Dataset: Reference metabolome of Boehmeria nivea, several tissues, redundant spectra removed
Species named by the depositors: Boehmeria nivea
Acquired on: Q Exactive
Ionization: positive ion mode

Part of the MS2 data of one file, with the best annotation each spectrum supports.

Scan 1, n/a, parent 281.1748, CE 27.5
55.0551:325 <C4H7+>
57.0344:325 <C3H5O+>
67.0551:874 <C5H7+>
79.0549:1000 <C6H7+>
81.0706:617 <C6H9+>
83.0498:305 <C5H7O+>
91.0548:670 <C7H7+>
93.0704:724 <C7H9+>
95.0861:392 <C7H11+>
105.0703:495 <C8H9+>
119.0858:325 <C9H11+>
147.1169:420 <C11H15+>
171.1169:396 <C13H15+>
281.1747:631 <C16H25O4+ precursor>
ID: The ion is C16H25O4+.

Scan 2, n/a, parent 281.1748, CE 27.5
55.0551:325 <C4H7+>
57.0344:343 <C3H5O+>
67.0551:915 <C5H7+>
79.0549:1000 <C6H7+>
81.0706:742 <C6H9+>
83.0498:363 <C5H7O+>
91.0548:732 <C7H7+>
93.0705:878 <C7H9+>
95.0861:394 <C7H11+>
105.0703:594 <C8H9+>
119.0859:325 <C9H11+>
147.1169:568 <C11H15+>
171.1170:427 <C13H15+>
281.1748:894 <C16H25O4+ precursor>
ID: The ion is C16H25O4+.

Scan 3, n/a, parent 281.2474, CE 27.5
55.0551:578 <C4H7+>
57.0708:344 <C4H9+>
67.0551:500 <C5H7+>
69.0706:1000 <C5H9+>
81.0705:773 <C6H9+>
83.0861:703 <C6H11+>
95.0861:745 <C7H11+>
97.1017:757 <C7H13+>
107.0860:290 <C8H11+>
109.1015:323 <C8H13+>
119.0858:279 <C9H11+>
133.1014:313 <C10H13+>
245.2266:586 <C18H29+ (loss of 2 H2O)>
263.2372:610 <C18H31O+ (loss of H2O)>
ID: The ion is C18H33O2+. Class: Fatty Acyls.

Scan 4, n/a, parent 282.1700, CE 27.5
91.0548:80 <C7H7+>
105.0704:62 <C8H9+>
133.0649:199 <C9H9O+>
149.0599:134 <C9H9O2+>
152.0571:73
161.0961:167 <C11H13O+>
163.0752:61 <C10H11O2+>
177.0911:92 <C11H13O2+>
189.0911:1000 <C12H13O2+ (loss of C3H11NO2)>
206.1177:318 <C12H16NO2+ (loss of C3H8O2)>
215.1067:88 <C14H15O2+ (loss of CH9NO2)>
233.1174:155 <C14H17O3+ (loss of CH7NO)>
264.1597:109 <C15H22NO3+ (loss of H2O)>
265.1435:310 <C15H21O4+ (loss of NH3)>
ID: The ion is C15H24NO4+.

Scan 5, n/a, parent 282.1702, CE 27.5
84.0815:1000 <C5H10N+>
206.1177:534 <C12H16NO2+ (loss of C3H8O2)>
ID: The ion is C15H24NO4+.

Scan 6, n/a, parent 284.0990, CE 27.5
98.9759:66
135.0302:59 <C5H3N4O+>
152.0568:1000 <C5H6N5O+>
261.0306:142
ID: Likely formula C10H13N5O5 ([M+H]+, ion C10H14N5O5+). Class: Purine nucleosides.
Ranked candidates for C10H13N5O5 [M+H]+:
- Guanosine, Nc1nc2c(ncn2C2OC(CO)C(O)C2O)c(=O)[nH]1 (0.42)
- none of these (0.58)

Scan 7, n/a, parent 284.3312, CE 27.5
57.0708:45 <C4H9+>
58.0661:15 <C3H8N+>
60.0817:193 <C3H10N+>
69.0706:8 <C5H9+>
85.1017:8 <C6H13+>
284.3312:1000 <C19H42N+ precursor>
ID: Likely formula C19H42N ([M]+, ion C19H42N+). Class: Organonitrogen compounds.
Ranked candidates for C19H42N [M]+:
- cetrimonium, CCCCCCCCCCCCCCCC[N+](C)(C)C (0.17)
- none of these (0.83)

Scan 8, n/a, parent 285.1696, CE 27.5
57.0344:211 <C3H5O+>
67.0551:322 <C5H7+>
69.0707:204 <C5H9+>
79.0549:179 <C6H7+>
81.0706:1000 <C6H9+>
91.0548:261 <C7H7+>
95.0861:205 <C7H11+>
105.0703:368 <C8H9+>
119.0859:301 <C9H11+>
121.1014:204 <C9H13+>
123.1171:316 <C9H15+>
147.1169:780 <C11H15+>
165.1275:451 <C11H17O+>
285.1696:673 <C15H25O5+ precursor>
ID: The ion is C15H25O5+.

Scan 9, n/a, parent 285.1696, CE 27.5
57.0344:266 <C3H5O+>
67.0551:382 <C5H7+>
69.0707:213 <C5H9+>
79.0549:207 <C6H7+>
81.0706:1000 <C6H9+>
91.0548:281 <C7H7+>
95.0861:236 <C7H11+>
105.0703:394 <C8H9+>
119.0859:297 <C9H11+>
121.1014:211 <C9H13+>
123.1171:312 <C9H15+>
147.1169:762 <C11H15+>
165.1276:416 <C11H17O+>
285.1700:694 <C15H25O5+ precursor>
ID: The ion is C15H25O5+.

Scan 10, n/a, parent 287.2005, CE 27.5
67.0549:117 <C5H7+>
69.0707:286 <C5H9+>
81.0704:141 <C6H9+>
105.0702:124 <C8H9+>
109.1017:213 <C8H13+>
119.0858:277 <C9H11+>
123.1171:160 <C9H15+>
133.1014:186 <C10H13+>
145.1015:184 <C11H13+>
159.1170:140 <C12H15+>
161.1322:142 <C12H17+>
175.1485:216 <C13H19+>
201.1640:138 <C15H21+ (loss of C4H6O2)>
287.2009:1000 <C19H27O2+ precursor>
ID: The ion is C19H27O2+.

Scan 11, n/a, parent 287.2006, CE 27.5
79.0549:248 <C6H7+>
81.0706:240 <C6H9+>
91.0547:294 <C7H7+>
93.0704:342 <C7H9+>
105.0703:306 <C8H9+>
107.0859:270 <C8H11+>
119.0858:261 <C9H11+>
121.1013:281 <C9H13+>
131.0857:314 <C10H11+>
133.1013:316 <C10H13+>
149.0962:260 <C10H13O+>
157.1013:301 <C12H13+>
269.1902:465 <C19H25O+ (loss of H2O)>
287.2006:1000 <C19H27O2+ precursor>
ID: The ion is C19H27O2+.

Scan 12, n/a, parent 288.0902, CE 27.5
123.0265:123 <C7H7S+>
135.0443:92 <C8H7O2+>
149.0058:117 <C8H5OS+>
151.0213:175 <C8H7OS+>
167.0163:248 <C8H7O2S+>
168.0243:70
175.0213:59 <C10H7OS+>
181.0320:154 <C9H9O2S+>
182.0397:1000 <C9H10O2S+•>
183.0476:144 <C9H11O2S+>
197.0633:58 <C10H13O2S+ (loss of C2H5NO3)>
207.0476:119 <C11H11O2S+ (loss of CH7NO3)>
271.0636:684 <C12H15O5S+ (loss of NH3)>
288.0901:741 <C12H18NO5S+ precursor>
ID: The ion is C12H18NO5S+. Class: Phenols.

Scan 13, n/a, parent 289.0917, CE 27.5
56.9656:49
85.0291:77 <C4H5O2+>
127.0392:1000 <C6H7O3+>
ID: The ion is C12H17O8+.

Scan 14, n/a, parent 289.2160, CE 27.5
55.0551:155 <C4H7+>
67.0551:161 <C5H7+>
79.0549:171 <C6H7+>
81.0705:195 <C6H9+>
91.0548:459 <C7H7+>
93.0705:152 <C7H9+>
105.0703:757 <C8H9+>
119.0858:423 <C9H11+>
131.0857:194 <C10H11+>
133.1013:455 <C10H13+>
145.1012:351 <C11H13+>
147.1169:362 <C11H15+>
257.1901:273 <C18H25O+ (loss of CH4O)>
289.2159:1000 <C19H29O2+ precursor>
ID: The ion is C19H29O2+.

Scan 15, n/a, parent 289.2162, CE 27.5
55.0551:285 <C4H7+>
67.0551:388 <C5H7+>
79.0549:340 <C6H7+>
81.0706:390 <C6H9+>
83.0498:324 <C5H7O+>
91.0548:742 <C7H7+>
93.0704:328 <C7H9+>
105.0703:1000 <C8H9+>
119.0858:512 <C9H11+>
131.0857:256 <C10H11+>
133.1013:494 <C10H13+>
145.1012:241 <C11H13+>
147.1169:225 <C11H15+>
289.2161:629 <C19H29O2+ precursor>
ID: The ion is C19H29O2+.

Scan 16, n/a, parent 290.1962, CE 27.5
62.0609:186 <C2H8NO+>
70.0659:55 <C4H8N+>
72.0452:98 <C3H6NO+>
79.0549:54 <C6H7+>
81.0341:50 <C5H5O+>
81.0706:67 <C6H9+>
93.0704:47 <C7H9+>
100.0764:45 <C5H10NO+>
210.1490:268 <C12H20NO2+ (loss of C2H8O3)>
211.1332:119 <C12H19O3+ (loss of C2H9NO2)>
228.1596:522 <C12H22NO3+ (loss of C2H6O2)>
246.1702:145 <C12H24NO4+ (loss of C2H4O)>
254.1755:77 <C14H24NO3+ (loss of 2 H2O)>
272.1858:1000 <C14H26NO4+ (loss of H2O)>
ID: Likely formula C14H27NO5 ([M+H]+, ion C14H28NO5+).

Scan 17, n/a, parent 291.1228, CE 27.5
69.0707:444 <C5H9+>
79.0549:338 <C6H7+>
81.0706:391 <C6H9+>
93.0704:219 <C7H9+>
95.0861:328 <C7H11+>
97.0653:1000 <C6H9O+>
98.9758:220
161.0235:350 <C9H5O3+>
163.0391:602 <C9H7O3+>
173.0235:629
191.0340:679 <C10H7O4+>
215.0703:998 <C13H11O3+ (loss of C3H8O2)>
233.0808:582 <C13H13O4+ (loss of C3H6O)>
259.0966:667 <C15H15O4+ (loss of CH4O)>
ID: The ion is C16H19O5+.

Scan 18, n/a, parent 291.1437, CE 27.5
55.0551:111 <C4H7+>
67.0551:479 <C5H7+>
69.0707:96 <C5H9+>
81.0706:1000 <C6H9+>
87.0083:201 <C3H3O3+>
97.0654:152 <C6H9O+>
105.0703:111 <C8H9+>
107.0860:99 <C8H11+>
123.1171:630 <C9H15+>
133.1013:182 <C10H13+>
137.0599:96 <C8H9O2+>
141.1275:260 <C9H17O+>
151.1119:379 <C10H15O+>
187.1331:121 <C10H19O3+>
ID: Likely formula C13H22O7 ([M+H]+, ion C13H23O7+).

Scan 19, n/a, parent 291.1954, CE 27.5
55.0187:180 <C3H3O+>
57.0344:181 <C3H5O+>
67.0550:184 <C5H7+>
79.0549:336 <C6H7+>
81.0705:193 <C6H9+>
91.0548:273 <C7H7+>
93.0705:200 <C7H9+>
105.0703:170 <C8H9+>
107.0859:258 <C8H11+>
109.0652:636 <C7H9O+>
135.0805:1000 <C9H11O+>
217.1586:225 <C15H21O+ (loss of C3H6O2)>
273.1847:290
291.1953:709 <C18H27O3+ precursor>
ID: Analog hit: Trestolone | CC1CC2=CC(=O)CCC2C2CCC3(C)C(O)CCC3C12 | [M+H]+ | delta +1.9793 | +O -CH2. That gives C18H26O3 ([M+H]+). The scaffold is a hypothesis.

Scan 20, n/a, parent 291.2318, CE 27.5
55.0551:165 <C4H7+>
67.0551:361 <C5H7+>
79.0549:684 <C6H7+>
81.0706:412 <C6H9+>
91.0548:266 <C7H7+>
93.0704:1000 <C7H9+>
95.0861:308 <C7H11+>
107.0860:623 <C8H11+>
109.1015:153 <C8H13+>
121.1014:570 <C9H13+>
133.1012:170 <C10H13+>
135.1170:617 <C10H15+>
149.1326:325 <C11H17+>
291.2318:853 <C19H31O2+ precursor>
ID: The ion is C19H31O2+. Class: Fatty Acyls.

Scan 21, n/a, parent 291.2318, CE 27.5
55.0551:175 <C4H7+>
67.0551:276 <C5H7+>
69.0707:174 <C5H9+>
79.0549:676 <C6H7+>
81.0706:356 <C6H9+>
91.0548:300 <C7H7+>
93.0704:983 <C7H9+>
95.0860:269 <C7H11+>
107.0860:605 <C8H11+>
119.0858:231 <C9H11+>
121.1015:492 <C9H13+>
135.1170:480 <C10H15+>
149.1326:264 <C11H17+>
291.2315:1000 <C19H31O2+ precursor>
ID: The ion is C19H31O2+. Class: Fatty Acyls.

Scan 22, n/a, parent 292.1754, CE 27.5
55.0551:686 <C4H7+>
67.0551:797 <C5H7+>
79.0549:683 <C6H7+>
81.0705:752 <C6H9+>
93.0704:479 <C7H9+>
97.1018:490 <C7H13+>
98.9759:924
107.0860:594 <C8H11+>
125.0963:532 <C8H13O+>
189.0911:658 <C12H13O2+>
203.1277:484 <C10H19O4+ (loss of C3H7NO2)>
207.1015:553 <C12H15O3+ (loss of CH11NO3)>
221.1171:484 <C13H17O3+ (loss of H9NO3)>
225.1120:1000 <C12H17O4+ (loss of CH9NO2)>
ID: Likely formula C13H22O6 ([M+NH4]+, ion C13H26NO6+).

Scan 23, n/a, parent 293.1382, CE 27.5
55.0551:195 <C4H7+>
73.0656:41 <C4H9O+>
121.0286:55 <C7H5O2+>
149.0234:1000 <C8H5O3+>
175.0756:124 <C11H11O2+>
203.0703:183 <C12H11O3+ (loss of C4H10O2)>
221.0809:49 <C12H13O4+ (loss of C4H8O)>
293.1384:77 <C16H21O5+ precursor>
ID: The ion is C16H21O5+. Class: Benzene and substituted derivatives.

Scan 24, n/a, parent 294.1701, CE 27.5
97.0653:464 <C6H9O+>
145.0648:178 <C10H9O+>
173.0963:78 <C12H13O+>
176.0707:143 <C10H10NO2+>
189.0911:226 <C12H13O2+>
201.0911:192 <C13H13O2+ (loss of C3H11NO2)>
218.1176:594 <C13H16NO2+ (loss of C3H8O2)>
231.1016:207 <C14H15O3+ (loss of C2H9NO)>
248.1283:241 <C14H18NO3+ (loss of C2H6O)>
262.1439:145 <C15H20NO3+ (loss of CH4O)>
276.1233:135
276.1592:97
277.1068:97
294.1701:1000 <C16H24NO4+ precursor>
ID: The ion is C16H24NO4+.

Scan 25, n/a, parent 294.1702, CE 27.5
69.0343:115 <C4H5O+>
69.0707:115 <C5H9+>
97.0653:534 <C6H9O+>
137.0598:164 <C8H9O2+>
145.0649:154 <C10H9O+>
147.0441:87 <C9H7O2+>
176.0706:230 <C10H10NO2+>
218.1176:806 <C13H16NO2+ (loss of C3H8O2)>
231.1018:143 <C14H15O3+ (loss of C2H9NO)>
248.1283:174 <C14H18NO3+ (loss of C2H6O)>
262.1440:195 <C15H20NO3+ (loss of CH4O)>
276.1234:113
276.1592:242
294.1699:1000 <C16H24NO4+ precursor>
ID: The ion is C16H24NO4+.

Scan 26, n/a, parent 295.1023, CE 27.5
55.0187:127 <C3H3O+>
57.0344:288 <C3H5O+>
61.0293:114 <C2H5O2+>
69.0344:381 <C4H5O+>
73.0292:434 <C3H5O2+>
81.0706:153 <C6H9+>
85.0291:1000 <C4H5O2+>
97.0289:358 <C5H5O2+>
102.9687:187
115.0395:263 <C5H7O3+>
127.0393:248 <C6H7O3+>
133.0498:463 <C5H9O4+>
145.0497:220 <C6H9O4+>
253.0216:121
ID: The ion is C11H19O9+.
Ranked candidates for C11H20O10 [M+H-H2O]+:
- Vicianose, OC1COC(OCC2OC(O)C(O)C(O)C2O)C(O)C1O (0.15)
- O=CC(O)C(O)C(O)COC1OC(CO)C(O)C(O)C1O (0.03)
- none of these (0.82)

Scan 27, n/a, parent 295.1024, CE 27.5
57.0344:226 <C3H5O+>
69.0343:1000 <C4H5O+>
81.0341:173 <C5H5O+>
85.0291:587 <C4H5O2+>
87.0447:431 <C4H7O2+>
97.0290:654 <C5H5O2+>
97.0653:129 <C6H9O+>
99.0444:135 <C5H7O2+>
115.0393:585 <C5H7O3+>
127.0391:136 <C6H7O3+>
133.0497:584 <C5H9O4+>
145.0497:276 <C6H9O4+>
249.1316:108
277.1261:159
ID: The ion is C11H19O9+.

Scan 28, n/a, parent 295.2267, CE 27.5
55.0551:240 <C4H7+>
67.0551:476 <C5H7+>
69.0707:243 <C5H9+>
71.0863:301 <C5H11+>
79.0549:266 <C6H7+>
81.0706:325 <C6H9+>
91.0548:172 <C7H7+>
93.0704:326 <C7H9+>
95.0861:239 <C7H11+>
99.0809:219 <C6H11O+>
151.1118:253 <C10H15O+>
184.0733:267
277.2163:842 <C18H29O2+ (loss of H2O)>
295.2268:1000 <C18H31O3+ precursor>
ID: [M+H]+ of FA 18:3;O, C18H30O3; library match, given at the level the spectrum supports. Belongs to fatty acid.

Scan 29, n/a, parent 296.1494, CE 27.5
91.0550:42 <C7H7+>
105.0702:40 <C8H9+>
119.0858:54 <C9H11+>
145.1010:40 <C11H13+>
147.0803:54 <C10H11O+>
161.0962:33 <C11H13O+>
172.1121:60 <C12H14N+>
173.0961:30 <C12H13O+>
175.0756:53 <C11H11O2+>
189.0914:91 <C12H13O2+>
190.1228:133 <C12H16NO+>
200.1071:50 <C13H14NO+ (loss of C2H8O4)>
218.1176:179 <C13H16NO2+ (loss of C2H6O3)>
296.1493:1000 <C15H22NO5+ precursor>
ID: Likely formula C15H21NO5 ([M+H]+, ion C15H22NO5+).

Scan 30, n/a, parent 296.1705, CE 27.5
57.0344:127 <C3H5O+>
61.0293:117 <C2H5O2+>
69.0343:198 <C4H5O+>
79.0550:86 <C6H7+>
81.0706:708 <C6H9+>
85.0291:1000 <C4H5O2+>
91.0395:83 <C3H7O3+>
97.0290:251 <C5H5O2+>
99.0810:198 <C6H11O+>
109.0289:78 <C6H5O2+>
127.0393:289 <C6H7O3+>
145.0497:500 <C6H9O4+>
163.0600:169 <C6H11O5+>
243.1239:66 <C12H19O5+ (loss of 2 H2O + NH3)>
ID: Likely formula C12H22O7 ([M+NH4]+, ion C12H26NO7+). Class: Organooxygen compounds.
Ranked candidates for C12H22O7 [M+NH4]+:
- OCC1OC(OC2CCCCC2O)C(O)C(O)C1O (in silico) (0.14)
- OCC1OC(OC2CCC(O)CC2)C(O)C(O)C1O (0.10)
- none of these (0.76)

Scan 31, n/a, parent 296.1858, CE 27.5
67.0551:232 <C5H7+>
79.0549:164 <C6H7+>
80.0502:199 <C5H6N+>
81.0343:155 <C5H5O+>
81.0706:215 <C6H9+>
91.0548:154 <C7H7+>
93.0704:159 <C7H9+>
106.0656:154 <C7H8N+>
204.1384:600 <C13H18NO+ (loss of C3H8O3)>
222.1489:199 <C13H20NO2+ (loss of C3H6O2)>
236.1646:349 <C14H22NO2+ (loss of C2H4O2)>
237.1484:202 <C14H21O3+ (loss of C2H5NO)>
254.1754:167 <C14H24NO3+ (loss of C2H2O)>
296.1858:1000 <C16H26NO4+ precursor>
ID: The ion is C16H26NO4+.

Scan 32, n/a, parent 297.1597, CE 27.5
225.0784:68
238.0862:176 <C15H12NO2+ (loss of C3H9N)>
239.0942:77
252.1020:127 <C16H14NO2+ (loss of C2H7N)>
253.1098:1000 <C16H15NO2+•>
254.1175:578 <C16H16NO2+ (loss of C2H5N)>
280.1332:62 <C18H18NO2+ (loss of NH3)>
297.1598:252 <C18H21N2O2+ precursor>
ID: Likely formula C18H20N2O2 ([M+H]+, ion C18H21N2O2+). Class: Indoles and derivatives.

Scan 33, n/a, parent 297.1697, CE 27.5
55.0551:514 <C4H7+>
57.0344:360 <C3H5O+>
67.0551:748 <C5H7+>
69.0707:282 <C5H9+>
79.0549:610 <C6H7+>
81.0706:608 <C6H9+>
91.0548:373 <C7H7+>
93.0705:461 <C7H9+>
95.0497:381 <C6H7O+>
95.0861:334 <C7H11+>
97.1017:255 <C7H13+>
107.0860:292 <C8H11+>
223.1329:516 <C13H19O3+ (loss of C3H6O2)>
297.1693:1000 <C16H25O5+ precursor>
ID: The ion is C16H25O5+.
